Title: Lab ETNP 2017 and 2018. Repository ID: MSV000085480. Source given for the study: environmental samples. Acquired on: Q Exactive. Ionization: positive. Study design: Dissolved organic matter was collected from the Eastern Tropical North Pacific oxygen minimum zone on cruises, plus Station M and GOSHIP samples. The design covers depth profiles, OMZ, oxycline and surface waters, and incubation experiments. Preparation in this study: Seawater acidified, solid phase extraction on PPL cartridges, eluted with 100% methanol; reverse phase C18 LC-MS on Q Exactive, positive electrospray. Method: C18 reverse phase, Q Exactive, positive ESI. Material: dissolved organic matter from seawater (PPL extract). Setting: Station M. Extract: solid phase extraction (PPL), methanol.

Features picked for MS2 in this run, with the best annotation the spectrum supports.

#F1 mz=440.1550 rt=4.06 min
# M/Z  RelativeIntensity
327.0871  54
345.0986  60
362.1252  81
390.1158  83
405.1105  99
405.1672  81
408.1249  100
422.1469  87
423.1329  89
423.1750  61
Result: Unassigned.

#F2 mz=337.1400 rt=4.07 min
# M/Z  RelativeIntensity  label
263.1407  10
277.1186  27  C14H17N2O4+
277.1553  12
291.1306  12
305.1137  53  C15H17N2O5+
305.1505  40
319.1262  28
319.1651  29
320.1508  11
337.1386  100  C16H21N2O6+ (precursor)
Result: The ion is C16H21N2O6+.

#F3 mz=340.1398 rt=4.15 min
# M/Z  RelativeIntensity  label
194.1180  48  C11H16NO2+
228.1601  56
262.1098  52
280.1196  48
290.1033  49  C15H16NO5+
308.1144  98  C15H18NO6+
308.1509  48
322.1298  78  C16H20NO6+
322.2018  49
340.1412  100  C16H22NO7+ (precursor)
Result: The ion is C16H22NO7+.

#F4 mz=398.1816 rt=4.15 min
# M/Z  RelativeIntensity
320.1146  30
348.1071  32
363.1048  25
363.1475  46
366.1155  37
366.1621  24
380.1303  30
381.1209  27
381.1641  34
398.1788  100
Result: No confident match or formula.

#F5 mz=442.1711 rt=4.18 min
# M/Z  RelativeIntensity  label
301.1078  43  C17H17O5+
329.1027  40  C18H17O6+
347.1136  63  C18H19O7+
361.1306  47
375.1070  58  C19H19O8+
379.1405  53  C19H23O8+
389.1194  53
393.1224  46
407.1351  100  C20H23O9+
425.1459  86  C20H25O10+
Result: The ion is C20H28NO10+.

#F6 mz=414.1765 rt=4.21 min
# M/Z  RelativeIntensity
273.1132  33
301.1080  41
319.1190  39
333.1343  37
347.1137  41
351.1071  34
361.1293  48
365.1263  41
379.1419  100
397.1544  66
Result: Not annotated.

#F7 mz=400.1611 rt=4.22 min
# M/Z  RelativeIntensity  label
259.0970  49  C15H15O4+
287.0922  45  C16H15O5+
305.1030  62  C16H17O6+
319.1181  53  C17H19O6+
333.0977  51  C17H17O7+
337.1295  68  C17H21O7+
347.1129  51  C18H19O7+
351.1089  58  C17H19O8+
365.1242  100  C18H21O8+
383.1328  87  C18H23O9+
Result: The ion is C18H26NO9+.

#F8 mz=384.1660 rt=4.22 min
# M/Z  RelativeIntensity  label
289.1080  39  C16H17O5+
306.0990  42
306.1344  48  C16H20NO5+
334.1306  40
349.1299  83  C18H21O7+
352.1037  39
352.1407  67  C17H22NO7+
366.1537  45
367.1407  70  C18H23O8+
384.1653  100  C18H26NO8+ (precursor)
Result: The ion is C18H26NO8+.

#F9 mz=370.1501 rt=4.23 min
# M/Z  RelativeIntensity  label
292.1193  84  C15H18NO5+
310.1295  53  C15H20NO6+
320.1145  59  C16H18NO6+
335.1136  72  C17H19O7+
335.1504  71
338.1247  99  C16H20NO7+
352.1409  79  C17H22NO7+
352.1775  55
353.1225  94  C17H21O8+
370.1531  100  C17H24NO8+ (precursor)
Result: The ion is C17H24NO8+.

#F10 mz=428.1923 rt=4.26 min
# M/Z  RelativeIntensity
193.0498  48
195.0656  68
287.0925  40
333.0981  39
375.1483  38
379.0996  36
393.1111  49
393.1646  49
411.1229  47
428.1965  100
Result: Unassigned.

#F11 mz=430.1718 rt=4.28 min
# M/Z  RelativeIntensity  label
289.1077  55  C16H17O5+
317.1029  70  C17H17O6+
335.1134  74  C17H19O7+
349.1288  77  C18H21O7+
363.1079  68  C18H19O8+
367.1400  63  C18H23O8+
377.1211  69
381.1196  67  C18H21O9+
395.1344  100  C19H23O9+
413.1457  66  C19H25O10+
Result: Likely formula C19H24O10 ([M+NH4]+, ion C19H28NO10+).

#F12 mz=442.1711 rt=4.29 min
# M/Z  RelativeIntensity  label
301.1077  50  C17H17O5+
329.1031  47  C18H17O6+
347.1137  55  C18H19O7+
361.1295  46  C19H21O7+
375.1080  50  C19H19O8+
379.1408  51  C19H23O8+
389.1203  55
393.1188  57  C19H21O9+
407.1329  100  C20H23O9+
425.1466  80
Result: The ion is C20H28NO10+.

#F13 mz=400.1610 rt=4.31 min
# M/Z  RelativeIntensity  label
259.0972  44  C15H15O4+
305.1030  57  C16H17O6+
319.1182  49  C17H19O6+
333.0978  43  C17H17O7+
337.1292  52  C17H21O7+
347.1128  46  C18H19O7+
351.1089  50  C17H19O8+
365.1236  100  C18H21O8+
365.1608  44
383.1314  69
Result: The ion is C18H26NO9+.

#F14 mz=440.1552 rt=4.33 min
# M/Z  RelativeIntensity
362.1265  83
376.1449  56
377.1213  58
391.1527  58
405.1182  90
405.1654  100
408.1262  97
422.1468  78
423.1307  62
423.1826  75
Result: Unassigned.

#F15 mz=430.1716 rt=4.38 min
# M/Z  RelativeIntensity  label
289.1078  47  C16H17O5+
317.1027  55  C17H17O6+
335.1135  69  C17H19O7+
349.1286  44  C18H21O7+
363.1087  72  C18H19O8+
367.1411  39
377.1218  47
381.1184  54  C18H21O9+
395.1339  100  C19H23O9+
413.1441  42  C19H25O10+
Result: Likely formula C19H24O10 ([M+NH4]+, ion C19H28NO10+).

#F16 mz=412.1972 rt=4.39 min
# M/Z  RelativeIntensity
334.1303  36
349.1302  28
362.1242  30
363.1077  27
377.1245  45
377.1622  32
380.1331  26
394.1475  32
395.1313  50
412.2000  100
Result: No annotation.

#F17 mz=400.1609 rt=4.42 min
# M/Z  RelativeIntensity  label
305.1030  71  C16H17O6+
319.1181  43  C17H19O6+
333.0972  45  C17H17O7+
337.1296  57  C17H21O7+
347.1126  46  C18H19O7+
351.1093  58  C17H19O8+
365.1239  100  C18H21O8+
365.1610  50
383.1311  70
400.1620  45  C18H26NO9+ (precursor)
Result: The ion is C18H26NO9+.

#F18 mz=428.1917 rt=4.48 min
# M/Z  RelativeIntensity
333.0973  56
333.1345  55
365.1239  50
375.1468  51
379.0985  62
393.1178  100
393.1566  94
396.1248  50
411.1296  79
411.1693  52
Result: No annotation.

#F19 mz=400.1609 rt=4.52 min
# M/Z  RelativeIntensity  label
259.0971  53  C15H15O4+
287.0923  40  C16H15O5+
305.1030  61  C16H17O6+
319.1185  48  C17H19O6+
333.0978  40  C17H17O7+
337.1299  58  C17H21O7+
351.1088  60  C17H19O8+
365.1239  100  C18H21O8+
365.1613  53
383.1323  87
Result: The ion is C18H26NO9+.

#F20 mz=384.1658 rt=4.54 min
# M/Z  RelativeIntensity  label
289.1079  40  C16H17O5+
303.1237  41  C17H19O5+
306.0991  45
306.1349  44  C16H20NO5+
321.1344  40  C17H21O6+
349.1289  100  C18H21O7+
352.1401  61  C17H22NO7+
366.1561  52  C18H24NO7+
367.1390  86  C18H23O8+
384.1653  87  C18H26NO8+ (precursor)
Result: The ion is C18H26NO8+.

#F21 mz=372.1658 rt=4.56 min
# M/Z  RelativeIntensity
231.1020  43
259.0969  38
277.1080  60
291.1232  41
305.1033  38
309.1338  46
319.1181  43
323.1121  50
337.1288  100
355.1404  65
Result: No annotation.

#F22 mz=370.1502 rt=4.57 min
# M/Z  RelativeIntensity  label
292.1192  81  C15H18NO5+
310.1298  64  C15H20NO6+
320.1151  65
335.1126  86  C17H19O7+
335.1500  95
338.1252  99  C16H20NO7+
352.1411  78
353.1253  88
353.1607  65
370.1502  100  C17H24NO8+ (precursor)
Result: The ion is C17H24NO8+.

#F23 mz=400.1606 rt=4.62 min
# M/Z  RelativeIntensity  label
259.0972  41  C15H15O4+
305.1028  61  C16H17O6+
319.1182  44  C17H19O6+
333.0976  51  C17H17O7+
337.1291  56  C17H21O7+
347.1500  40
351.1090  47  C17H19O8+
365.1237  100  C18H21O8+
365.1610  47
383.1309  60
Result: The ion is C18H26NO9+.

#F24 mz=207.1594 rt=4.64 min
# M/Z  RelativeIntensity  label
105.0700  4  C8H9+
117.0910  14  C6H13O2+
119.0859  6  C9H11+
131.1069  100  C7H15O2+
133.1015  6
147.0806  12
161.0964  7
176.0708  6
179.0699  5
189.0548  6
Result: Likely formula C10H22O4 ([M+H]+, ion C10H23O4+). Class: Organooxygen compounds.

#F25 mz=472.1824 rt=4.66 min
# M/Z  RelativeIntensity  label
271.0975  49
313.1078  44  C18H17O5+
331.1184  59  C18H19O6+
359.1133  77  C19H19O7+
377.1251  85  C19H21O8+
391.1403  66  C20H23O8+
405.1194  79  C20H21O9+
419.1318  60
423.1332  58
437.1451  100  C21H25O10+
Result: The ion is C21H30NO11+.

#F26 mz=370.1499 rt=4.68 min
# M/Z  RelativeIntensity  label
278.1033  54  C14H16NO5+
292.1191  81  C15H18NO5+
320.1146  49  C16H18NO6+
335.1132  69  C17H19O7+
335.1502  70
338.1251  100  C16H20NO7+
352.1406  64  C17H22NO7+
353.1245  61  C17H21O8+
353.1620  53
370.1517  67  C17H24NO8+ (precursor)
Result: The ion is C17H24NO8+.

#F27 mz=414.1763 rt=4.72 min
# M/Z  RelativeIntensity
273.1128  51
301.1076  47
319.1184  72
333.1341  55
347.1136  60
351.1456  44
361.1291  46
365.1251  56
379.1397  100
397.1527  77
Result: No confident match or formula.

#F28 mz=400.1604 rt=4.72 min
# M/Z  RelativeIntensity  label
287.0922  45  C16H15O5+
305.1027  67  C16H17O6+
319.1182  50  C17H19O6+
323.1134  46  C16H19O7+
333.0975  48  C17H17O7+
337.1291  50  C17H21O7+
351.1091  53  C17H19O8+
365.1238  100  C18H21O8+
365.1609  60
383.1312  82
Result: The ion is C18H26NO9+.

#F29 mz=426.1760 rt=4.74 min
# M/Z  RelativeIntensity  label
331.1185  67  C18H19O6+
334.1311  40
345.1344  39  C19H21O6+
348.1084  45  C17H18NO7+
359.1137  47  C19H19O7+
373.1293  39  C20H21O7+
377.1253  48
391.1401  100  C20H23O8+
394.1528  51
409.1518  93
Result: The ion is C20H28NO9+.

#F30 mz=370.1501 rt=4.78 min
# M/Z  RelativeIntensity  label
292.1194  83  C15H18NO5+
310.1302  63  C15H20NO6+
320.1146  59  C16H18NO6+
335.1129  87  C17H19O7+
335.1502  94
338.1252  100  C16H20NO7+
352.1399  61  C17H22NO7+
353.1242  84  C17H21O8+
353.1626  63
370.1510  58  C17H24NO8+ (precursor)
Result: The ion is C17H24NO8+.

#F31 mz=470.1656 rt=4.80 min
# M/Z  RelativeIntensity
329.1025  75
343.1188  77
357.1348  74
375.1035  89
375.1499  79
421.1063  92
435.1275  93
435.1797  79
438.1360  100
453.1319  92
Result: Not annotated.

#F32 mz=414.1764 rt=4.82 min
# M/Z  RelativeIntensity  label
273.1132  51  C16H17O4+
301.1077  58  C17H17O5+
319.1187  63  C17H19O6+
333.1346  45  C18H21O6+
347.1136  62  C18H19O7+
361.1285  48  C19H21O7+
365.1241  60  C18H21O8+
379.1392  100  C19H23O8+
397.1522  60
414.1748  49  C19H28NO9+ (precursor)
Result: Likely formula C19H24O9 ([M+NH4]+, ion C19H28NO9+).

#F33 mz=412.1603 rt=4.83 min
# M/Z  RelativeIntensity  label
317.1031  52  C17H17O6+
320.1150  53
334.1303  59  C17H20NO6+
349.1290  46  C18H21O7+
362.1252  55  C18H20NO7+
377.1236  71  C19H21O8+
377.1614  67
380.1334  100  C18H22NO8+
395.1273  72
395.1826  50
Result: The ion is C19H26NO9+. Another ion of the same compound would help confirm this.

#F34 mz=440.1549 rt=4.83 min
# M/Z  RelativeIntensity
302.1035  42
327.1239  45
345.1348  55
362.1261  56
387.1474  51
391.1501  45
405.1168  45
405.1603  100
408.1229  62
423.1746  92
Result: Unassigned.

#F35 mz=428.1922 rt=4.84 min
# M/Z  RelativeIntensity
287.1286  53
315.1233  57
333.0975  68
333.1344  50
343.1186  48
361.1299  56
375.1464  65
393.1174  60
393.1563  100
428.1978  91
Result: Unassigned.

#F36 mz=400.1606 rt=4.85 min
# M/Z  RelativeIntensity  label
259.0974  46  C15H15O4+
287.0923  51  C16H15O5+
305.1028  67  C16H17O6+
319.1182  49  C17H19O6+
333.0976  53  C17H17O7+
337.1295  63  C17H21O7+
351.1085  61  C17H19O8+
365.1237  100  C18H21O8+
365.1615  63
383.1303  75
Result: The ion is C18H26NO9+.

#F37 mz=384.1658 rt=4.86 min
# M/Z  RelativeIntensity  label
289.1078  54  C16H17O5+
303.1235  50  C17H19O5+
321.1343  53  C17H21O6+
334.1312  48
335.1151  56
349.1288  98  C18H21O7+
352.1038  53
352.1413  69
367.1386  100  C18H23O8+
384.1658  63  C18H26NO8+ (precursor)
Result: The ion is C18H26NO8+.

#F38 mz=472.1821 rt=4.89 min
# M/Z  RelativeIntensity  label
271.0968  43
317.1026  45
331.1190  59  C18H19O6+
359.1134  69  C19H19O7+
377.1245  77  C19H21O8+
405.1161  61
419.1285  48
423.1313  54
437.1442  100  C21H25O10+
455.1541  44  C21H27O11+
Result: Likely formula C21H26O11 ([M+NH4]+, ion C21H30NO11+).
